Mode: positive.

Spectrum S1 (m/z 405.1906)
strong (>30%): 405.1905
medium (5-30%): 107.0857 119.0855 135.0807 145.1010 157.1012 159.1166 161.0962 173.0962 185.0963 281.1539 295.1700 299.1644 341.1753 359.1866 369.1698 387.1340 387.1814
C22H29O7+; most likely C22H28O7 as [M+H]+. No structure assigned. RT 6.6 min.
Annotated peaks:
107.0857 C8H11+
119.0855 C9H11+
135.0807 C9H11O+
157.1012 C12H13+
159.1166 C12H15+
161.0962 C11H13O+
173.0962 C12H13O+
185.0963 C13H13O+
281.1539 C19H21O2+
295.1700 C20H23O2+
299.1644 C19H23O3+
341.1753 C21H25O4+ (loss of CH2O2 + H2O)
359.1866 C21H27O5+ (loss of CH2O2)
369.1698 C22H25O5+ (loss of 2 H2O)
387.1814 C22H27O6+ (loss of H2O)
405.1905 precursor

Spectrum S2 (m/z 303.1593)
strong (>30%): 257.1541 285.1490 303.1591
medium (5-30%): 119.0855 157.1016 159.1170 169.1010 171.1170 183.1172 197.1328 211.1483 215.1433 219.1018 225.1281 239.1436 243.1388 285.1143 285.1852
The ion is C18H23O4+. RT 6.8 min.
Annotated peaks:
119.0855 C9H11+
157.1016 C12H13+
159.1170 C12H15+
169.1010 C13H13+
171.1170 C13H15+
183.1172 C14H15+
197.1328 C15H17+
211.1483 C16H19+ (loss of C2H4O4)
215.1433 C15H19O+ (loss of C3H4O3)
219.1018 C13H15O3+ (loss of C5H8O)
225.1281 C16H17O+ (loss of C2H6O3)
239.1436 C17H19O+ (loss of CH2O2 + H2O)
243.1388 C16H19O2+ (loss of C2H4O2)
257.1541 C17H21O2+ (loss of CH2O2)
285.1490 C18H21O3+ (loss of H2O)
303.1591 precursor

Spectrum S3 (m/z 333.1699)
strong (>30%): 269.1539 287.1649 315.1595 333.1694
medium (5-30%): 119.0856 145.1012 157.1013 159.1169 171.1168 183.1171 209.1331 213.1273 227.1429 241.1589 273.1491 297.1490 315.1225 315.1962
The ion is C19H25O5+. RT 6.7 min.
Annotated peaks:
119.0856 C9H11+
157.1013 C12H13+
159.1169 C12H15+
171.1168 C13H15+
183.1171 C14H15+
209.1331 C16H17+
213.1273 C15H17O+
227.1429 C16H19O+
241.1589 C17H21O+ (loss of C2H4O4)
269.1539 C18H21O2+ (loss of CH2O2 + H2O)
273.1491 C17H21O3+ (loss of C2H4O2)
287.1649 C18H23O3+ (loss of CH2O2)
297.1490 C19H21O3+ (loss of 2 H2O)
315.1595 C19H23O4+ (loss of H2O)
333.1694 precursor

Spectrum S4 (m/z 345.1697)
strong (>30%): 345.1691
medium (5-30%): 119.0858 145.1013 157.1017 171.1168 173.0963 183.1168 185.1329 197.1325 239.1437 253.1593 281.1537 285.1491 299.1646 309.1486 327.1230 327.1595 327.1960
The ion is C20H25O5+. RT 6.7 min.
Annotated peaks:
119.0858 C9H11+
157.1017 C12H13+
171.1168 C13H15+
173.0963 C12H13O+
183.1168 C14H15+
185.1329 C14H17+
197.1325 C15H17+
239.1437 C17H19O+
253.1593 C18H21O+ (loss of C2H4O4)
281.1537 C19H21O2+ (loss of CH2O2 + H2O)
285.1491 C18H21O3+ (loss of C2H4O2)
299.1646 C19H23O3+ (loss of CH2O2)
309.1486 C20H21O3+ (loss of 2 H2O)
327.1595 C20H23O4+ (loss of H2O)
345.1691 precursor

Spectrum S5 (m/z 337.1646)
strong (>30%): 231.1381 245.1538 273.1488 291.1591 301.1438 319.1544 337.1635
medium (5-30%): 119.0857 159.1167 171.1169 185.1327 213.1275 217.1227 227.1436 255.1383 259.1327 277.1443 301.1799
C18H25O6+; most likely C18H24O6 as [M+H]+. No structure assigned. RT 6.7 min.
Annotated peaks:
119.0857 C9H11+
159.1167 C12H15+
171.1169 C13H15+
185.1327 C14H17+
213.1275 C15H17O+
217.1227 C14H17O2+
227.1436 C16H19O+
231.1381 C15H19O2+
245.1538 C16H21O2+ (loss of C2H4O4)
255.1383 C17H19O2+ (loss of CH6O4)
259.1327 C16H19O3+ (loss of C2H6O3)
273.1488 C17H21O3+ (loss of CH2O2 + H2O)
277.1443 C16H21O4+ (loss of C2H4O2)
291.1591 C17H23O4+ (loss of CH2O2)
301.1438 C18H21O4+ (loss of 2 H2O)
319.1544 C18H23O5+ (loss of H2O)
337.1635 precursor

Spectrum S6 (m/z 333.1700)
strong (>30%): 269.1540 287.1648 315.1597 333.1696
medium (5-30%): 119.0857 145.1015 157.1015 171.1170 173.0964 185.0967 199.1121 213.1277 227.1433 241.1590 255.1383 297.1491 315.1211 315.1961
The ion is C19H25O5+. RT 6.8 min.
Annotated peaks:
119.0857 C9H11+
157.1015 C12H13+
171.1170 C13H15+
173.0964 C12H13O+
185.0967 C13H13O+
199.1121 C14H15O+
213.1277 C15H17O+
227.1433 C16H19O+
241.1590 C17H21O+ (loss of C2H4O4)
255.1383 C17H19O2+ (loss of C2H6O3)
269.1540 C18H21O2+ (loss of CH2O2 + H2O)
287.1648 C18H23O3+ (loss of CH2O2)
297.1491 C19H21O3+ (loss of 2 H2O)
315.1597 C19H23O4+ (loss of H2O)
333.1696 precursor

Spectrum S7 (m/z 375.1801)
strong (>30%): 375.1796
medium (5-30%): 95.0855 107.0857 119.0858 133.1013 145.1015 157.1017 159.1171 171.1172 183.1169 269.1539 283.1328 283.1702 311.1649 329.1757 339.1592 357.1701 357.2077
The ion is C21H27O6+. RT 6.6 min.
Annotated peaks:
95.0855 C7H11+
107.0857 C8H11+
119.0858 C9H11+
133.1013 C10H13+
157.1017 C12H13+
159.1171 C12H15+
171.1172 C13H15+
183.1169 C14H15+
269.1539 C18H21O2+
283.1328 C18H19O3+ (loss of C3H8O3)
283.1702 C19H23O2+ (loss of C2H4O4)
311.1649 C20H23O3+ (loss of CH2O2 + H2O)
329.1757 C20H25O4+ (loss of CH2O2)
339.1592 C21H23O4+ (loss of 2 H2O)
357.1701 C21H25O5+ (loss of H2O)
375.1796 precursor

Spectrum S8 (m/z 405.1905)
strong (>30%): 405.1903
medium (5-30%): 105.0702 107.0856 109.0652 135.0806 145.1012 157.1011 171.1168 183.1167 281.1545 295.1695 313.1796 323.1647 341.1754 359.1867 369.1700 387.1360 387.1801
C22H29O7+; most likely C22H28O7 as [M+H]+. No structure assigned. RT 6.7 min.
Annotated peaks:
105.0702 C8H9+
107.0856 C8H11+
109.0652 C7H9O+
135.0806 C9H11O+
157.1011 C12H13+
171.1168 C13H15+
183.1167 C14H15+
281.1545 C19H21O2+
295.1695 C20H23O2+
313.1796 C20H25O3+ (loss of C2H4O4)
323.1647 C21H23O3+ (loss of CH6O4)
341.1754 C21H25O4+ (loss of CH2O2 + H2O)
359.1867 C21H27O5+ (loss of CH2O2)
369.1700 C22H25O5+ (loss of 2 H2O)
387.1801 C22H27O6+ (loss of H2O)
405.1903 precursor
Structure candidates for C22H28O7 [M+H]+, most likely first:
CC12CCC(=O)OC1=CCC1C2C(=O)CC2(C)C1CCC21OCOC12COCO2: 0.07
CC12C(=CC(=O)CC1C(=O)O)CCC1C2C(=O)CC2(C)C1CCC2(O)C(=O)CO: 0.03
other: 0.90

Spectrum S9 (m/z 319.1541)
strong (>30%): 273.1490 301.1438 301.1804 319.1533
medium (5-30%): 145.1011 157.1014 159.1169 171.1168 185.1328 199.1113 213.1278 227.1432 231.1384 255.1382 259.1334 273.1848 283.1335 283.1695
The ion is C18H23O5+. RT 6.8 min.
Annotated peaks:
157.1014 C12H13+
159.1169 C12H15+
171.1168 C13H15+
185.1328 C14H17+
199.1113 C14H15O+
213.1278 C15H17O+
227.1432 C16H19O+ (loss of C2H4O4)
231.1384 C15H19O2+ (loss of C3H4O3)
255.1382 C17H19O2+ (loss of CH2O2 + H2O)
259.1334 C16H19O3+ (loss of C2H4O2)
273.1490 C17H21O3+ (loss of CH2O2)
283.1335 C18H19O3+ (loss of 2 H2O)
301.1438 C18H21O4+ (loss of H2O)
319.1533 precursor

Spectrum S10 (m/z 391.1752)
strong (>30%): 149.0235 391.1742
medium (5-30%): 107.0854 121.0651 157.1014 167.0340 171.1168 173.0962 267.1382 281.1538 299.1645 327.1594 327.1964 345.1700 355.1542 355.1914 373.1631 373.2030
The ion is C21H27O7+. RT 6.6 min.
Annotated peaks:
107.0854 C8H11+
121.0651 C8H9O+
149.0235 C8H5O3+
157.1014 C12H13+
167.0340 C8H7O4+
171.1168 C13H15+
173.0962 C12H13O+
267.1382 C18H19O2+
281.1538 C19H21O2+
299.1645 C19H23O3+ (loss of C2H4O4)
327.1594 C20H23O4+ (loss of CH2O2 + H2O)
345.1700 C20H25O5+ (loss of CH2O2)
355.1542 C21H23O5+ (loss of 2 H2O)
391.1742 precursor

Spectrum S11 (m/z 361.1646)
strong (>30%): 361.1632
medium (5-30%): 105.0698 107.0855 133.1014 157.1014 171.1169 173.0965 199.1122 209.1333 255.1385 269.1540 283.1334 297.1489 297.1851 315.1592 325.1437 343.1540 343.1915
The ion is C20H25O6+. RT 6.8 min.
Annotated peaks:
105.0698 C8H9+
107.0855 C8H11+
133.1014 C10H13+
157.1014 C12H13+
171.1169 C13H15+
173.0965 C12H13O+
199.1122 C14H15O+
209.1333 C16H17+
255.1385 C17H19O2+
269.1540 C18H21O2+ (loss of C2H4O4)
283.1334 C18H19O3+ (loss of C2H6O3)
297.1489 C19H21O3+ (loss of CH2O2 + H2O)
315.1592 C19H23O4+ (loss of CH2O2)
325.1437 C20H21O4+ (loss of 2 H2O)
343.1540 C20H23O5+ (loss of H2O)
361.1632 precursor

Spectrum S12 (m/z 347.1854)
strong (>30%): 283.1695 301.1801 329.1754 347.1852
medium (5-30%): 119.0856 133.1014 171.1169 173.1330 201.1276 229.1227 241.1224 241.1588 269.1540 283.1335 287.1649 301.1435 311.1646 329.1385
The ion is C20H27O5+. RT 6.8 min.
Annotated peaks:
119.0856 C9H11+
133.1014 C10H13+
171.1169 C13H15+
173.1330 C13H17+
201.1276 C14H17O+
229.1227 C15H17O2+
241.1224 C16H17O2+
241.1588 C17H21O+
269.1540 C18H21O2+ (loss of C2H6O3)
283.1335 C18H19O3+ (loss of C2H8O2)
283.1695 C19H23O2+ (loss of CH2O2 + H2O)
287.1649 C18H23O3+ (loss of C2H4O2)
301.1435 C18H21O4+ (loss of C2H6O)
301.1801 C19H25O3+ (loss of CH2O2)
311.1646 C20H23O3+ (loss of 2 H2O)
329.1754 C20H25O4+ (loss of H2O)
347.1852 precursor

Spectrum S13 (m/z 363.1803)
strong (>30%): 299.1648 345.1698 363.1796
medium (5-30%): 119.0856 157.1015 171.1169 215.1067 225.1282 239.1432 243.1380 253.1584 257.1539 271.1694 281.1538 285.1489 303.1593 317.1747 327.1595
The ion is C20H27O6+. RT 6.7 min.
Annotated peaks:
119.0856 C9H11+
157.1015 C12H13+
171.1169 C13H15+
215.1067 C14H15O2+
225.1282 C16H17O+
239.1432 C17H19O+
243.1380 C16H19O2+
253.1584 C18H21O+
257.1539 C17H21O2+
271.1694 C18H23O2+ (loss of C2H4O4)
281.1538 C19H21O2+ (loss of CH6O4)
285.1489 C18H21O3+ (loss of C2H6O3)
299.1648 C19H23O3+ (loss of CH2O2 + H2O)
303.1593 C18H23O4+ (loss of C2H4O2)
317.1747 C19H25O4+ (loss of CH2O2)
327.1595 C20H23O4+ (loss of 2 H2O)
345.1698 C20H25O5+ (loss of H2O)
363.1796 precursor

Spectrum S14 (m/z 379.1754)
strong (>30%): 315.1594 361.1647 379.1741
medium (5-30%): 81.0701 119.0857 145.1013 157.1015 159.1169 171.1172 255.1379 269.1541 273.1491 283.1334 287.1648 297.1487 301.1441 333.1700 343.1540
C20H27O7+; most likely C20H26O7 as [M+H]+. No structure assigned. RT 6.7 min.
Annotated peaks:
81.0701 C6H9+
119.0857 C9H11+
157.1015 C12H13+
159.1169 C12H15+
171.1172 C13H15+
255.1379 C17H19O2+
269.1541 C18H21O2+
273.1491 C17H21O3+
283.1334 C18H19O3+ (loss of C2H8O4)
287.1648 C18H23O3+ (loss of C2H4O4)
297.1487 C19H21O3+ (loss of CH6O4)
301.1441 C18H21O4+ (loss of C2H6O3)
315.1594 C19H23O4+ (loss of CH2O2 + H2O)
333.1700 C19H25O5+ (loss of CH2O2)
343.1540 C20H23O5+ (loss of 2 H2O)
361.1647 C20H25O6+ (loss of H2O)
379.1741 precursor

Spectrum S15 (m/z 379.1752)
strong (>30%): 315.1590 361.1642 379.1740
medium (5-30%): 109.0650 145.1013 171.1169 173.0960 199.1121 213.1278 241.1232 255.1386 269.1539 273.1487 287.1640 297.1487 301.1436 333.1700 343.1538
C20H27O7+; most likely C20H26O7 as [M+H]+. No structure assigned. RT 6.8 min.
Annotated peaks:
109.0650 C7H9O+
171.1169 C13H15+
173.0960 C12H13O+
199.1121 C14H15O+
213.1278 C15H17O+
241.1232 C16H17O2+
255.1386 C17H19O2+
269.1539 C18H21O2+
273.1487 C17H21O3+
287.1640 C18H23O3+ (loss of C2H4O4)
297.1487 C19H21O3+ (loss of CH6O4)
301.1436 C18H21O4+ (loss of C2H6O3)
315.1590 C19H23O4+ (loss of CH2O2 + H2O)
333.1700 C19H25O5+ (loss of CH2O2)
343.1538 C20H23O5+ (loss of 2 H2O)
361.1642 C20H25O6+ (loss of H2O)
379.1740 precursor

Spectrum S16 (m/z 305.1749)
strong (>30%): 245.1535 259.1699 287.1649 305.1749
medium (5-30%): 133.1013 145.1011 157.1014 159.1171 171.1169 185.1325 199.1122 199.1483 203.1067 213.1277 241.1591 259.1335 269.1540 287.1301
The ion is C18H25O4+. RT 6.8 min.
Annotated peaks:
133.1013 C10H13+
157.1014 C12H13+
159.1171 C12H15+
171.1169 C13H15+
185.1325 C14H17+
199.1122 C14H15O+
199.1483 C15H19+
203.1067 C13H15O2+
213.1277 C15H17O+ (loss of C3H8O3)
241.1591 C17H21O+ (loss of CH2O2 + H2O)
245.1535 C16H21O2+ (loss of C2H4O2)
259.1335 C16H19O3+ (loss of C2H6O)
259.1699 C17H23O2+ (loss of CH2O2)
269.1540 C18H21O2+ (loss of 2 H2O)
287.1649 C18H23O3+ (loss of H2O)
305.1749 precursor

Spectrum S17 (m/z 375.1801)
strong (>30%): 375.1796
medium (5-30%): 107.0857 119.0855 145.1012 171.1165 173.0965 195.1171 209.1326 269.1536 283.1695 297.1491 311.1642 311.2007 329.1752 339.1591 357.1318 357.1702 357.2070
The ion is C21H27O6+. RT 6.8 min.
Annotated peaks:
107.0857 C8H11+
119.0855 C9H11+
171.1165 C13H15+
173.0965 C12H13O+
195.1171 C15H15+
209.1326 C16H17+
269.1536 C18H21O2+
283.1695 C19H23O2+ (loss of C2H4O4)
297.1491 C19H21O3+ (loss of C2H6O3)
311.1642 C20H23O3+ (loss of CH2O2 + H2O)
329.1752 C20H25O4+ (loss of CH2O2)
339.1591 C21H23O4+ (loss of 2 H2O)
357.1702 C21H25O5+ (loss of H2O)
375.1796 precursor

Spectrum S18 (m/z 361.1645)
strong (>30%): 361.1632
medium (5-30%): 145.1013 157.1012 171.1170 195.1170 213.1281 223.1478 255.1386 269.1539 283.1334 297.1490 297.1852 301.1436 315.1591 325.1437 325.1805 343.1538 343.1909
The ion is C20H25O6+. RT 6.7 min.
Annotated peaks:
157.1012 C12H13+
171.1170 C13H15+
195.1170 C15H15+
213.1281 C15H17O+
223.1478 C17H19+
255.1386 C17H19O2+
269.1539 C18H21O2+ (loss of C2H4O4)
283.1334 C18H19O3+ (loss of C2H6O3)
297.1490 C19H21O3+ (loss of CH2O2 + H2O)
301.1436 C18H21O4+ (loss of C2H4O2)
315.1591 C19H23O4+ (loss of CH2O2)
325.1437 C20H21O4+ (loss of 2 H2O)
343.1538 C20H23O5+ (loss of H2O)
361.1632 precursor

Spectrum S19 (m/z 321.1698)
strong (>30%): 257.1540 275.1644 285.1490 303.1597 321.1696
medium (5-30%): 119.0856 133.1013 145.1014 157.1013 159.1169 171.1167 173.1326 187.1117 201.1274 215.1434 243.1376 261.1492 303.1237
C18H25O5+; most likely C18H24O5 as [M+H]+. No structure assigned. RT 6.8 min.
Annotated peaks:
119.0856 C9H11+
133.1013 C10H13+
157.1013 C12H13+
159.1169 C12H15+
171.1167 C13H15+
173.1326 C13H17+
187.1117 C13H15O+
201.1274 C14H17O+
215.1434 C15H19O+
243.1376 C16H19O2+ (loss of C2H6O3)
257.1540 C17H21O2+ (loss of CH2O2 + H2O)
261.1492 C16H21O3+ (loss of C2H4O2)
275.1644 C17H23O3+ (loss of CH2O2)
285.1490 C18H21O3+ (loss of 2 H2O)
303.1597 C18H23O4+ (loss of H2O)
321.1696 precursor

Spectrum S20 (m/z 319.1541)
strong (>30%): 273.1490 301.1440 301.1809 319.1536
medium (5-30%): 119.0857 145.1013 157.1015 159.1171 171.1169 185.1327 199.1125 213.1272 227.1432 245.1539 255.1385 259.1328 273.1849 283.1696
The ion is C18H23O5+. RT 6.6 min.
Annotated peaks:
119.0857 C9H11+
157.1015 C12H13+
159.1171 C12H15+
171.1169 C13H15+
185.1327 C14H17+
199.1125 C14H15O+
213.1272 C15H17O+
227.1432 C16H19O+ (loss of C2H4O4)
245.1539 C16H21O2+ (loss of C2H2O3)
255.1385 C17H19O2+ (loss of CH2O2 + H2O)
259.1328 C16H19O3+ (loss of C2H4O2)
273.1490 C17H21O3+ (loss of CH2O2)
301.1440 C18H21O4+ (loss of H2O)
319.1536 precursor

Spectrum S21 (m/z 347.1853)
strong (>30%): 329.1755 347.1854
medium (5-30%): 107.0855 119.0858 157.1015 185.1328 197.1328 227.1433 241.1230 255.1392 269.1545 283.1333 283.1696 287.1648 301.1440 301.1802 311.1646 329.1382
The ion is C20H27O5+. RT 6.7 min.
Annotated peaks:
107.0855 C8H11+
119.0858 C9H11+
157.1015 C12H13+
185.1328 C14H17+
197.1328 C15H17+
227.1433 C16H19O+
241.1230 C16H17O2+
255.1392 C17H19O2+ (loss of C3H8O3)
269.1545 C18H21O2+ (loss of C2H6O3)
283.1333 C18H19O3+ (loss of C2H8O2)
283.1696 C19H23O2+ (loss of CH2O2 + H2O)
287.1648 C18H23O3+ (loss of C2H4O2)
301.1440 C18H21O4+ (loss of C2H6O)
301.1802 C19H25O3+ (loss of CH2O2)
311.1646 C20H23O3+ (loss of 2 H2O)
329.1755 C20H25O4+ (loss of H2O)
347.1854 precursor

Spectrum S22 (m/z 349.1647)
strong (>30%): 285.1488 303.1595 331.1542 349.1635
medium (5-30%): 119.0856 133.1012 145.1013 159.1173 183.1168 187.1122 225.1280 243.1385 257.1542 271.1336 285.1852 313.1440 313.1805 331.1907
The ion is C19H25O6+. RT 6.7 min.
Annotated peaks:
119.0856 C9H11+
133.1012 C10H13+
159.1173 C12H15+
183.1168 C14H15+
187.1122 C13H15O+
225.1280 C16H17O+
243.1385 C16H19O2+
257.1542 C17H21O2+ (loss of C2H4O4)
271.1336 C17H19O3+ (loss of C2H6O3)
285.1488 C18H21O3+ (loss of CH2O2 + H2O)
303.1595 C18H23O4+ (loss of CH2O2)
313.1440 C19H21O4+ (loss of 2 H2O)
331.1542 C19H23O5+ (loss of H2O)
349.1635 precursor

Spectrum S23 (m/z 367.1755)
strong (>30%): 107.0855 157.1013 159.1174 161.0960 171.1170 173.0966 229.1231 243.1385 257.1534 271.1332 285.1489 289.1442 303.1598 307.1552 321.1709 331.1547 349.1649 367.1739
C19H27O7+; most likely C19H26O7 as [M+H]+. No structure assigned. RT 6.6 min.
Annotated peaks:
107.0855 C8H11+
157.1013 C12H13+
159.1174 C12H15+
161.0960 C11H13O+
171.1170 C13H15+
173.0966 C12H13O+
229.1231 C15H17O2+
243.1385 C16H19O2+
257.1534 C17H21O2+
271.1332 C17H19O3+ (loss of C2H8O4)
285.1489 C18H21O3+ (loss of CH6O4)
289.1442 C17H21O4+ (loss of C2H6O3)
303.1598 C18H23O4+ (loss of CH2O2 + H2O)
307.1552 C17H23O5+ (loss of C2H4O2)
321.1709 C18H25O5+ (loss of CH2O2)
331.1547 C19H23O5+ (loss of 2 H2O)
349.1649 C19H25O6+ (loss of H2O)
367.1739 precursor

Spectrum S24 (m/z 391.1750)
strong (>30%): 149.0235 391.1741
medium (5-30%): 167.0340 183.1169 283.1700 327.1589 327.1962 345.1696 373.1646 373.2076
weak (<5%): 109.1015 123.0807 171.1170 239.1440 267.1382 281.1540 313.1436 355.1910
The ion is C21H27O7+. RT 6.7 min.
Annotated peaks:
109.1015 C8H13+
123.0807 C8H11O+
149.0235 C8H5O3+
167.0340 C8H7O4+
171.1170 C13H15+
183.1169 C14H15+
239.1440 C17H19O+
267.1382 C18H19O2+
281.1540 C19H21O2+
283.1700 C19H23O2+
313.1436 C19H21O4+ (loss of C2H6O3)
327.1589 C20H23O4+ (loss of CH2O2 + H2O)
345.1696 C20H25O5+ (loss of CH2O2)
373.1646 C21H25O6+ (loss of H2O)
391.1741 precursor

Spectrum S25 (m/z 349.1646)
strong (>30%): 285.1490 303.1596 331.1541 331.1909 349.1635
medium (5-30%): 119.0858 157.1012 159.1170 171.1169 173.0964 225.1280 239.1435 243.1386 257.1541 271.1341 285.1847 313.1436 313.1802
The ion is C19H25O6+. RT 6.8 min.
Annotated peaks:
119.0858 C9H11+
157.1012 C12H13+
159.1170 C12H15+
171.1169 C13H15+
173.0964 C12H13O+
225.1280 C16H17O+
239.1435 C17H19O+
243.1386 C16H19O2+
257.1541 C17H21O2+ (loss of C2H4O4)
285.1490 C18H21O3+ (loss of CH2O2 + H2O)
303.1596 C18H23O4+ (loss of CH2O2)
313.1436 C19H21O4+ (loss of 2 H2O)
331.1541 C19H23O5+ (loss of H2O)
349.1635 precursor

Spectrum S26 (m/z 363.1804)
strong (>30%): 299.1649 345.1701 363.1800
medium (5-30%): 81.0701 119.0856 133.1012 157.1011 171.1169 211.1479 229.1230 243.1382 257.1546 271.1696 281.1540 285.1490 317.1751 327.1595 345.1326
The ion is C20H27O6+. RT 6.6 min.
Annotated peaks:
81.0701 C6H9+
119.0856 C9H11+
133.1012 C10H13+
157.1011 C12H13+
171.1169 C13H15+
211.1479 C16H19+
229.1230 C15H17O2+
243.1382 C16H19O2+
257.1546 C17H21O2+
271.1696 C18H23O2+ (loss of C2H4O4)
281.1540 C19H21O2+ (loss of CH6O4)
285.1490 C18H21O3+ (loss of C2H6O3)
299.1649 C19H23O3+ (loss of CH2O2 + H2O)
317.1751 C19H25O4+ (loss of CH2O2)
327.1595 C20H23O4+ (loss of 2 H2O)
345.1701 C20H25O5+ (loss of H2O)
363.1800 precursor

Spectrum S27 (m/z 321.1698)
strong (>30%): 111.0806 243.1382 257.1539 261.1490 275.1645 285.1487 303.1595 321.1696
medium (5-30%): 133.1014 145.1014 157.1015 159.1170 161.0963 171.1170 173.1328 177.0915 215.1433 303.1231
C18H25O5+; most likely C18H24O5 as [M+H]+. No structure assigned. RT 6.7 min.
Annotated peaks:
111.0806 C7H11O+
133.1014 C10H13+
157.1015 C12H13+
159.1170 C12H15+
161.0963 C11H13O+
171.1170 C13H15+
173.1328 C13H17+
177.0915 C11H13O2+
215.1433 C15H19O+
243.1382 C16H19O2+ (loss of C2H6O3)
257.1539 C17H21O2+ (loss of CH2O2 + H2O)
261.1490 C16H21O3+ (loss of C2H4O2)
275.1645 C17H23O3+ (loss of CH2O2)
285.1487 C18H21O3+ (loss of 2 H2O)
303.1595 C18H23O4+ (loss of H2O)
321.1696 precursor

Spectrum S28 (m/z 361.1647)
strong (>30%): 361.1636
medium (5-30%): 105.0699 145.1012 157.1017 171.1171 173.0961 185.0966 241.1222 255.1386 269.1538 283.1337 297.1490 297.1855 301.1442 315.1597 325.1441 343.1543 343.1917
The ion is C20H25O6+. RT 6.6 min.
Annotated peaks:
105.0699 C8H9+
157.1017 C12H13+
171.1171 C13H15+
173.0961 C12H13O+
185.0966 C13H13O+
241.1222 C16H17O2+
255.1386 C17H19O2+
269.1538 C18H21O2+ (loss of C2H4O4)
283.1337 C18H19O3+ (loss of C2H6O3)
297.1490 C19H21O3+ (loss of CH2O2 + H2O)
301.1442 C18H21O4+ (loss of C2H4O2)
315.1597 C19H23O4+ (loss of CH2O2)
325.1441 C20H21O4+ (loss of 2 H2O)
343.1543 C20H23O5+ (loss of H2O)
361.1636 precursor

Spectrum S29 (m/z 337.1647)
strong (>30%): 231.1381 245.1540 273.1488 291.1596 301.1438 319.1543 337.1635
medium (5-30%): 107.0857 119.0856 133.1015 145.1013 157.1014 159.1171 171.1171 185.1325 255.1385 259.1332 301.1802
C18H25O6+; most likely C18H24O6 as [M+H]+. No structure assigned. RT 6.8 min.
Annotated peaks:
107.0857 C8H11+
119.0856 C9H11+
133.1015 C10H13+
157.1014 C12H13+
159.1171 C12H15+
171.1171 C13H15+
185.1325 C14H17+
231.1381 C15H19O2+
245.1540 C16H21O2+ (loss of C2H4O4)
255.1385 C17H19O2+ (loss of CH6O4)
259.1332 C16H19O3+ (loss of C2H6O3)
273.1488 C17H21O3+ (loss of CH2O2 + H2O)
291.1596 C17H23O4+ (loss of CH2O2)
301.1438 C18H21O4+ (loss of 2 H2O)
319.1543 C18H23O5+ (loss of H2O)
337.1635 precursor

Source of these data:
Source given for the study: environmental samples
Acquired on: Q Exactive
Sample: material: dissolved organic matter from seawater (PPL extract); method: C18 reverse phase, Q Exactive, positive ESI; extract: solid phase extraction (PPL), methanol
Title: Lab ETNP 2017 and 2018
Keywords: DOM, marine metabolomes
